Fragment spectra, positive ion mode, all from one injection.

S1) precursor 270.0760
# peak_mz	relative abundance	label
270.0774	1.000	C15H12NO4+ (precursor)
198.0919	0.735	C13H12NO+ loss of C2O3
226.0875	0.556	C14H12NO2+ loss of CO2
224.0719	0.459	C14H10NO2+ loss of CH2O2
129.1109	0.358
128.1077	0.358
224.1663	0.211
242.0830	0.193	C14H12NO3+ loss of CO
142.1233	0.178
143.1267	0.166
227.0939	0.139
242.1949	0.134
81.0341	0.126	C5H5O+
206.1012	0.123
135.0811	0.121
224.1106	0.116
252.0667	0.113	C15H10NO3+ loss of H2O
86.0972	0.109
184.0766	0.099	C12H10NO+ loss of C3H2O3
193.0979	0.092
242.1197	0.081
214.1237	0.073
211.0761	0.073	C14H11O2+ loss of CHNO2
98.0607	0.070
70.0662	0.067
69.0705	0.065
225.1028	0.063
105.0708	0.063
-> Ion formula C15H12NO4+; adduct and structure open. It comes off at 10.2 min.

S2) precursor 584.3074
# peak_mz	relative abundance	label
70.0660	1.000	C4H8N+
217.1343	0.717	C13H17N2O+
245.1295	0.310	C14H17N2O2+
116.0711	0.257	C5H10NO2+
322.1779	0.200	C16H24N3O4+
263.1396	0.160	C14H19N2O3+
360.1948	0.111	C21H28O5+•
239.1418	0.083
86.0970	0.064	C5H12N+
225.1240	0.031
-> Likely formula C30H41N5O7 ([M+H]+, ion C30H42N5O7+). Likely class: Polypeptides. It comes off at 10.2 min.
Structure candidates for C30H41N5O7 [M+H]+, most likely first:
CCC(C)C(NC(=O)C1CCC(=O)N1)C(=O)N1CCCC1C(=O)NC(Cc1ccccc1)C(=O)N1CCCC1C(=O)O (in silico), p=12%
not listed, p=88%

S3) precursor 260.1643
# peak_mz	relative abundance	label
120.0811	1.000	C8H10N+
86.0971	0.661	C5H12N+
188.1437	0.488	C13H18N+ loss of C3H4O2
233.1655	0.435
216.1388	0.184	C14H18NO+ loss of C2H4O
260.1650	0.086	C16H22NO2+ (precursor)
214.0867	0.067
114.0918	0.063	C6H12NO+
-> Ion formula C16H22NO2+; adduct and structure open. Likely class: Carboxylic acids and derivatives. It comes off at 10.2 min.

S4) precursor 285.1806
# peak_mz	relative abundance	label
144.1024	1.000	C7H14NO2+
155.1185	0.316	C8H15N2O+
183.1134	0.293	C9H15N2O2+
86.0972	0.255	C5H12N+
240.1024	0.167
188.1078	0.164	C12H14NO+ loss of C2H11NO3
244.0978	0.142
253.0875	0.132
211.1811	0.121	C12H23N2O+ loss of C2H2O3
239.1763	0.099	C13H23N2O2+ loss of CH2O2
258.1131	0.088
70.0659	0.069	C4H8N+
214.1231	0.061	C14H16NO+ loss of H9NO3
225.0919	0.053
267.1359	0.050
98.0969	0.046	C6H12N+
197.0786	0.044
161.0594	0.042
72.0815	0.042	C4H10N+
177.1028	0.042
81.0342	0.042	C5H5O+
267.1715	0.041	C14H23N2O3+ loss of H2O
183.1859	0.041	C11H23N2+
268.0967	0.033
145.1050	0.033
245.1280	0.032
195.1138	0.032
69.0706	0.032
-> Ion formula C14H25N2O4+; adduct and structure open. It comes off at 10.3 min.

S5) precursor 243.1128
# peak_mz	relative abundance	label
243.1126	1.000	C14H15N2O2+ (precursor)
94.0294	0.793	C5H4NO+
216.1504	0.771
151.0758	0.709	C9H11O2+ loss of C5H4N2
202.0868	0.613	C12H12NO2+ loss of C2H3N
137.1079	0.345
135.0447	0.255	C8H7O2+
81.0343	0.183	C5H5O+
130.0082	0.181
184.0762	0.162	C12H10NO+ loss of C2H5NO
80.0503	0.150	C5H6N+
148.0188	0.118
226.0872	0.117	C14H12NO2+ loss of NH3
160.9876	0.094
178.9983	0.088
174.0925	0.085	C11H12NO+ loss of C3H3NO
197.0756	0.085
176.0708	0.082	C10H10NO2+ loss of C4H5N
198.0928	0.068	C13H12NO+ loss of CH3NO
136.0395	0.060	C7H6NO2+
216.1038	0.060	C13H14NO2+ loss of HCN
122.0606	0.052	C7H8NO+
150.0554	0.051	C8H8NO2+ loss of C6H7N
129.0120	0.042
86.0969	0.040
132.0809	0.039	C9H10N+
215.0703	0.031
101.9504	0.030
-> Ion formula C14H15N2O2+; adduct and structure open. It comes off at 10.3 min.

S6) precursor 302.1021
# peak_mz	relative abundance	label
222.0768	1.000	C11H12NO4+ loss of C5H4O
173.0604	0.987	C11H9O2+
117.0707	0.549	C9H9+
256.1196	0.440
274.1078	0.413	C15H16NO4+ loss of CO
261.1606	0.376
120.0814	0.277	C8H10N+
81.0344	0.266	C5H5O+
86.0972	0.259
284.0965	0.258
105.0702	0.219	C8H9+
204.0661	0.194	C11H10NO3+ loss of C5H6O2
233.1656	0.163
260.0917	0.160
256.0931	0.159
274.1438	0.135
242.0837	0.135
218.0818	0.130	C12H12NO3+ loss of C4H4O2
258.1315	0.127
194.0806	0.119
257.1284	0.116
188.1432	0.109
214.0867	0.101	C13H12NO2+ loss of C3H4O3
72.0814	0.100	C4H10N+
109.0287	0.097	C6H5O2+
176.0706	0.093	C10H10NO2+
270.0842	0.092
206.0813	0.090	C11H12NO3+ loss of C5H4O2
-> Ion formula C16H16NO5+; adduct and structure open. It comes off at 10.3 min.

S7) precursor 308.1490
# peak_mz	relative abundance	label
86.0972	1.000	C5H12N+
132.1023	0.993	C6H14NO2+
308.1512	0.586	C16H22NO5+ (precursor)
135.1172	0.399	C10H15+
177.0558	0.369	C10H9O3+
266.1178	0.319
290.1400	0.291	C16H20NO4+ loss of H2O
268.1129	0.286
290.2129	0.282
177.1273	0.277	C12H17O+
291.1713	0.254
81.0704	0.250	C6H9+
149.1328	0.229	C11H17+
120.0810	0.215	C8H10N+
262.2169	0.206
93.0706	0.177	C7H9+
107.0858	0.175	C8H11+
133.1017	0.175	C10H13+
127.0753	0.167	C7H11O2+
195.0773	0.166
95.0863	0.163	C7H11+
263.1083	0.145
263.1390	0.144
286.1233	0.142
262.1447	0.138	C15H20NO3+ loss of CH2O2
95.0498	0.130	C6H7O+
219.0883	0.130
69.0706	0.129	C5H9+
-> Likely formula C16H21NO5 ([M+H]+, ion C16H22NO5+). Likely class: Carboxylic acids and derivatives. It comes off at 10.3 min.

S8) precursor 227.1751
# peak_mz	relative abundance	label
86.0971	1.000	C5H12N+
227.1762	0.646	C12H23N2O2+ (precursor)
182.1543	0.279	C11H20NO+ loss of CH3NO
81.0342	0.236	C5H5O+
199.1806	0.228	C11H23N2O+ loss of CO
199.0735	0.187
154.1593	0.187	C10H20N+ loss of C2H3NO2
181.1067	0.138
114.0918	0.105	C6H12NO+
171.0804	0.078
70.0660	0.052	C4H8N+
199.1252	0.050
125.0428	0.038
209.0947	0.038
116.0706	0.037
153.0701	0.036
125.0963	0.035
95.0132	0.033
124.0397	0.031
-> Likely formula C12H22N2O2 ([M+H]+, ion C12H23N2O2+). Likely class: Carboxylic acids and derivatives. It comes off at 10.3 min.
Structure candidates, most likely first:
Cyclo(L-leucyl-leucyl), CC(C)CC1NC(=O)C(CC(C)C)NC1=O as [M+H]+, p=34%
Leucylleucine, CC(C)CC(N)C(=O)NC(CC(C)C)C(=O)O as [M+H-H2O]+, p=5%
Cyclo-(Leu-Ile), CCC(C)C1N=C(O)C(CC(C)C)N=C1O as [M+H]+, p=5%
not listed, p=56%

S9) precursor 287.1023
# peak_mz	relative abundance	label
241.0982	1.000	C14H13N2O2+ loss of CH2O2
140.0346	0.356	C6H6NO3+
120.0812	0.277	C8H10N+
177.0552	0.228	C10H9O3+
144.1027	0.226
145.1056	0.203
125.0970	0.195
86.0971	0.153
287.0992	0.151
146.1071	0.146
109.0285	0.136	C6H5O2+
97.1015	0.134
81.0341	0.114	C5H5O+
269.0820	0.109
189.1122	0.104
190.1230	0.103
223.0876	0.087	C14H11N2O+ loss of CH2O2 + H2O
83.0861	0.079
172.1131	0.079	C12H14N+
242.0808	0.078
70.0657	0.070	C4H8N+
67.0549	0.069	C5H7+
175.0400	0.067	C10H7O3+
156.1020	0.066
270.1136	0.065
107.0860	0.062	C8H11+
128.1073	0.061
69.0704	0.057	C5H9+
-> C15H15N2O4+ fits the precursor and fragments; [M+H]+ of C15H14N2O4. Structure not assigned. It comes off at 10.3 min.

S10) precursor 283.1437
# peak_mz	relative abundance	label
283.1452	1.000	C17H19N2O2+ (precursor)
237.1394	0.711	C16H17N2+ loss of CH2O2
255.1497	0.309	C16H19N2O+ loss of CO
86.0972	0.154	C5H12N+
89.0604	0.116
137.0606	0.103	C8H9O2+
188.0711	0.101	C11H10NO2+ loss of C6H9N
223.0753	0.087
265.1331	0.076
255.1018	0.071
69.0706	0.065	C5H9+
195.1140	0.060	C10H15N2O2+ loss of C7H4
121.0287	0.055	C7H5O2+
81.0707	0.054	C6H9+
131.0491	0.054	C9H7O+
72.0817	0.051	C4H10N+
107.0861	0.048	C8H11+
95.0496	0.047	C6H7O+
195.0821	0.046	C14H11O+ loss of C3H8N2O
255.1768	0.045
238.1441	0.045
189.0547	0.044
133.0863	0.043
266.0826	0.042
95.0862	0.042	C7H11+
237.0985	0.041
255.0642	0.040
243.0819	0.040
-> Ion formula C17H19N2O2+; adduct and structure open. It comes off at 10.3 min.

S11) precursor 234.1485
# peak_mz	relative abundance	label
138.0918	1.000	C8H12NO+ loss of C6H8O
86.0971	0.817	C5H12N+
234.1499	0.624	C14H20NO2+ (precursor)
216.1026	0.457
135.0444	0.313	C8H7O2+ loss of C6H13N
121.0650	0.148	C8H9O+
193.0980	0.111
163.0388	0.109
69.0706	0.104	C5H9+
217.0501	0.103
176.0147	0.095
188.0714	0.094
81.0343	0.093	C5H5O+
188.1089	0.090
109.0288	0.089	C6H5O2+
216.0659	0.088
120.0816	0.086	C8H10N+
123.0445	0.074	C7H7O2+
216.1232	0.069
95.0134	0.067	C5H3O2+
206.1187	0.067	C12H16NO2+ loss of C2H4
72.0812	0.064	C4H10N+
192.1023	0.060	C11H14NO2+ loss of C3H6
206.1542	0.059	C13H20NO+ loss of CO
176.0490	0.058
146.0597	0.058	C9H8NO+ loss of C5H12O
108.0447	0.056	C6H6NO+
175.0745	0.056
-> Ion formula C14H20NO2+; adduct and structure open. It comes off at 10.4 min.

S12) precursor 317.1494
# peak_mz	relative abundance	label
226.1235	1.000	C15H16NO+ loss of C2H5NO3
272.1291	0.942	C16H18NO3+ loss of CH3NO
254.1181	0.635	C16H16NO2+ loss of CH5NO2
300.1245	0.203	C17H18NO4+ loss of NH3
200.1074	0.110	C13H14NO+
86.0972	0.106	C5H12N+
192.1293	0.105
191.1273	0.089
200.1649	0.074
188.1078	0.070	C12H14NO+
190.1228	0.061	C12H16NO+
271.1065	0.050
158.1181	0.047	C8H16NO2+
258.1136	0.046	C15H16NO3+ loss of C2H5NO
70.0656	0.034
299.2012	0.031
143.0866	0.031
72.0817	0.031
-> Likely formula C17H20N2O4 ([M+H]+, ion C17H21N2O4+). It comes off at 10.4 min.

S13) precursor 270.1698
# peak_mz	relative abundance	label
76.0402	1.000	C2H6NO2+
149.1329	0.613	C11H17+
81.0707	0.532	C6H9+
67.0550	0.366	C5H7+
195.1387	0.357	C12H19O2+ loss of C2H5NO2
93.0708	0.309	C7H9+
159.1174	0.297	C12H15+
133.1014	0.249	C10H13+
135.1172	0.184	C10H15+
95.0861	0.181	C7H11+
121.1014	0.169	C9H13+
238.0686	0.167
177.1282	0.166	C12H17O+ loss of C2H7NO3
83.0863	0.150	C6H11+
107.0860	0.143	C8H11+
69.0709	0.143	C5H9+
242.0831	0.113
224.1650	0.111	C13H22NO2+ loss of CH2O2
97.0651	0.111	C6H9O+
226.0867	0.109
91.0548	0.109	C7H7+
239.0701	0.106
151.0870	0.104
193.0971	0.086
117.0702	0.084	C9H9+
79.0551	0.083	C6H7+
175.0873	0.082
185.0611	0.078
-> Ion formula C14H24NO4+; adduct and structure open. Likely class: Carboxylic acids and derivatives. It comes off at 10.4 min.

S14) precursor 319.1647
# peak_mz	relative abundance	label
167.0821	1.000	C8H11N2O2+
195.1497	0.771	C11H19N2O+
194.1182	0.676	C11H16NO2+
274.1441	0.614	C16H20NO3+ loss of CH3NO
319.1663	0.504	C17H23N2O4+ (precursor)
223.1445	0.465	C12H19N2O2+ loss of C5H4O2
139.0870	0.438	C7H11N2O+
273.1312	0.265
227.1263	0.246
70.0659	0.241	C4H8N+
255.1205	0.224
166.1228	0.165	C10H16NO+
97.0654	0.156	C6H9O+
251.1388	0.139
301.1573	0.115
176.1076	0.088	C11H14NO+
98.0968	0.082	C6H12N+
148.1121	0.078	C10H14N+
301.1229	0.060
296.1073	0.049
259.1443	0.045	C15H19N2O2+ loss of C2H4O2
144.1022	0.043	C7H14NO2+
137.0594	0.043	C8H9O2+
137.0967	0.040
291.1723	0.039
123.1173	0.039
81.0340	0.038
226.1228	0.037
-> Tentative composition C17H23N2O4+. It comes off at 10.4 min.

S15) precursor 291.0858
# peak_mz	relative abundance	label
273.0764	1.000	C15H13O5+ loss of H2O
245.0816	0.683	C14H13O4+ loss of CH2O2
166.0868	0.392
291.0873	0.204	C15H15O6+ (precursor)
209.0450	0.197	C10H9O5+ loss of C5H6O
273.1855	0.180
81.0705	0.154	C6H9+
217.0851	0.153
245.1281	0.139
213.0551	0.134	C13H9O3+ loss of C2H6O3
95.0497	0.130	C6H7O+
231.1018	0.122
95.0863	0.105	C7H11+
135.0809	0.104	C9H11O+
69.0705	0.090	C5H9+
149.0961	0.090
109.0651	0.085	C7H9O+
119.0860	0.080	C9H11+
145.1019	0.080	C11H13+
157.0645	0.080	C11H9O+
121.0653	0.076	C8H9O+
147.1172	0.075
245.1912	0.073
185.0602	0.072	C12H9O2+
107.0859	0.068	C8H11+
201.1029	0.067
86.0970	0.067
109.1015	0.066
-> Likely formula C15H14O6 ([M+H]+, ion C15H15O6+). It comes off at 10.4 min.

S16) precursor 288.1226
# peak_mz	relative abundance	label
242.0812	1.000	C14H12NO3+ loss of C2H6O
288.1239	0.575	C16H18NO4+ (precursor)
247.0025	0.367
270.0777	0.364
210.0913	0.222	C14H12NO+ loss of C2H6O3
270.1135	0.203	C16H16NO3+ loss of H2O
228.1030	0.151	C14H14NO2+ loss of C2H4O2
260.0933	0.129	C14H14NO4+ loss of C2H4
232.0982	0.120	C13H14NO3+ loss of C3H4O
81.0342	0.117	C5H5O+
242.1189	0.115	C15H16NO2+ loss of CH2O2
260.1296	0.112	C15H18NO3+ loss of CO
246.1129	0.100	C14H16NO3+ loss of C2H2O
76.0401	0.094	C2H6NO2+
86.0971	0.093	C5H12N+
216.1030	0.087	C13H14NO2+ loss of C3H4O2
265.0129	0.083
200.0710	0.083	C12H10NO2+ loss of C4H8O2
214.0873	0.083	C13H12NO2+ loss of C3H6O2
153.1275	0.082
140.0350	0.077	C6H6NO3+
125.0240	0.073	C6H5O3+
220.0989	0.069
172.0759	0.069	C11H10NO+
120.0816	0.066	C8H10N+
69.0707	0.061	C5H9+
163.0756	0.059	C10H11O2+
200.1065	0.055
-> Ion formula C16H18NO4+; adduct and structure open. It comes off at 10.5 min.

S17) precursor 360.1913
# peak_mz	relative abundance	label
263.1397	1.000	C14H19N2O3+ loss of C5H7NO
70.0659	0.641	C4H8N+
360.1860	0.214
342.1358	0.188
126.0555	0.109	C6H8NO2+
296.1038	0.107
98.0605	0.099	C5H8NO+
177.0553	0.086	C10H9O3+
258.1483	0.079
315.1334	0.078
319.1971	0.073
314.1428	0.070
86.0971	0.070	C5H12N+
272.0923	0.068	C15H14NO4+ loss of C4H12N2
137.0603	0.066	C8H9O2+
250.0983	0.064
81.0343	0.063	C5H5O+
210.0482	0.060
120.0812	0.060	C8H10N+
221.2017	0.059
209.0455	0.052
315.1717	0.052	C18H23N2O3+ loss of CH3NO
72.0816	0.051	C4H10N+
272.1281	0.049
337.2044	0.045
314.1048	0.044
202.0878	0.043	C12H12NO2+
244.1361	0.043
-> Likely formula C19H25N3O4 ([M+H]+, ion C19H26N3O4+). Likely class: Polypeptides. It comes off at 10.5 min.
Structure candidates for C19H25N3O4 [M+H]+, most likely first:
Pro-Pro-Phe, O=C(O)C(Cc1ccccc1)NC(=O)C1CCCN1C(=O)C1CCCN1, p=46%
not listed, p=54%

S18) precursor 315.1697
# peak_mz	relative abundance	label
190.1231	1.000	C12H16NO+
315.1708	0.586	C18H23N2O3+ (precursor)
269.0882	0.192
297.0887	0.154
70.0659	0.104	C4H8N+
255.1143	0.066	C15H15N2O2+ loss of C3H8O
131.0497	0.063	C9H7O+
81.0342	0.060	C5H5O+
191.1264	0.053
224.1154	0.046
287.1755	0.044
273.1244	0.044	C15H17N2O3+ loss of C3H6
228.1022	0.037
200.1073	0.036
163.0755	0.036
86.0971	0.033
140.0710	0.031
120.0813	0.031
-> Ion formula C18H23N2O3+; adduct and structure open. It comes off at 10.5 min.

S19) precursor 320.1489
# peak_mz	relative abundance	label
274.1446	1.000	C16H20NO3+ loss of CH2O2
120.0813	0.126	C8H10N+
128.1075	0.101	C7H14NO+
86.0973	0.087	C5H12N+
275.1466	0.082
166.0872	0.080	C9H12NO2+
162.0919	0.061	C10H12NO+
246.1494	0.048	C15H20NO2+ loss of C2H2O3
232.0985	0.037
164.1071	0.037
149.0973	0.031
132.1025	0.030
-> Likely formula C17H21NO5 ([M+H]+, ion C17H22NO5+). It comes off at 10.5 min.

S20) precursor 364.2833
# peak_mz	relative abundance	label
346.2751	1.000	C22H36NO2+ loss of H2O
286.2537	0.706	C20H32N+ loss of C2H6O3
252.1210	0.467
364.2884	0.313	C22H38NO3+ (precursor)
304.2651	0.267	C20H34NO+ loss of C2H4O2
304.1188	0.133
346.1090	0.079
341.1360	0.070
359.1487	0.062
276.0992	0.058
234.1123	0.055
315.1600	0.055
238.0859	0.051
286.1078	0.047
150.0556	0.046	C8H8NO2+
86.0969	0.045	C5H12N+
346.1711	0.045
81.0342	0.045	C5H5O+
292.1342	0.041
107.0493	0.038
115.0305	0.035
90.9766	0.033
-> Likely formula C22H37NO3 ([M+H]+, ion C22H38NO3+). It comes off at 10.5 min.

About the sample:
Source given for the study: cereal vinegar sediment (food)
Acquired on: Q Exactive HF-X
Preparation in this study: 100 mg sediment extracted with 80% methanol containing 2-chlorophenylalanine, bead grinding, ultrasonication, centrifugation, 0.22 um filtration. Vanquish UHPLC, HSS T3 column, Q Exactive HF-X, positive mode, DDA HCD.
Material: cereal vinegar sediment
Method: positive mode, HSS T3, Q Exactive HF-X
Extract: 80% methanol
Project: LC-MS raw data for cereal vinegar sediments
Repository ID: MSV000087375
